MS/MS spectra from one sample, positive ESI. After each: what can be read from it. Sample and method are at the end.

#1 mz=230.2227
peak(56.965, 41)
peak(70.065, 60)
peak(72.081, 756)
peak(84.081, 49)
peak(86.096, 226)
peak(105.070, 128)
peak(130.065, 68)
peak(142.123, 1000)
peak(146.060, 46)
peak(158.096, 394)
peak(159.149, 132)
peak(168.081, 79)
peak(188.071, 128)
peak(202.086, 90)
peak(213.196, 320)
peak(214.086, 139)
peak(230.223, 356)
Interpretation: Ion C12H28N3O+, likely [M+H]+ of C12H27N3O; structure open. Class: Carboximidic acids and derivatives. Estimated probability 0.98. It comes off at 141 s.
Peaks: 230.223 = C12H28N3O+ precursor; 213.196 = C12H25N2O+; 159.149 = C8H19N2O+; 142.123 = C8H16NO+; 105.070 = C8H9+; 86.096 = C5H12N+; 84.081 = C5H10N+; 72.081 = C4H10N+; 70.065 = C4H8N+

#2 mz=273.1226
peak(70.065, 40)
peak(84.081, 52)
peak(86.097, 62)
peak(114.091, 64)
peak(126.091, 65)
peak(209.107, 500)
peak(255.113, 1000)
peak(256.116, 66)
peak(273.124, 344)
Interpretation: Ion C15H17N2O3+, likely [M+H]+ of C15H16N2O3; structure open. Estimated probability 0.78. It comes off at 148 s.
Peaks: 273.124 = C15H17N2O3+ precursor; 255.113 = C15H15N2O2+; 209.107 = C14H13N2+; 126.091 = C7H12NO+; 114.091 = C6H12NO+; 86.097 = C5H12N+; 84.081 = C5H10N+; 70.065 = C4H8N+

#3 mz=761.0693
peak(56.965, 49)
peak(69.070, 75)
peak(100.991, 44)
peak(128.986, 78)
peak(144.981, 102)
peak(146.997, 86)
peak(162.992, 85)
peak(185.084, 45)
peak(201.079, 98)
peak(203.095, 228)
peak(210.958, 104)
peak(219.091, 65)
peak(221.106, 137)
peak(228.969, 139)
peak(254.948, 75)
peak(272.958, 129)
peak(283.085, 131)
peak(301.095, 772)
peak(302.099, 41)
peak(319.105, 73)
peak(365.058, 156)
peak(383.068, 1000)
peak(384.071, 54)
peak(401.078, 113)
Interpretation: Unknown. It comes off at 134 s.

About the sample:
Sample origin: Homo sapiens
Mass spectrometer: Q Exactive
Study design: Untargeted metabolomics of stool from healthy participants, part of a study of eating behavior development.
Material: stool
Extract: ethanol-water (9:1)
Method: C18 RP-UHPLC, Q Exactive, positive mode
Clinical group: healthy
Study: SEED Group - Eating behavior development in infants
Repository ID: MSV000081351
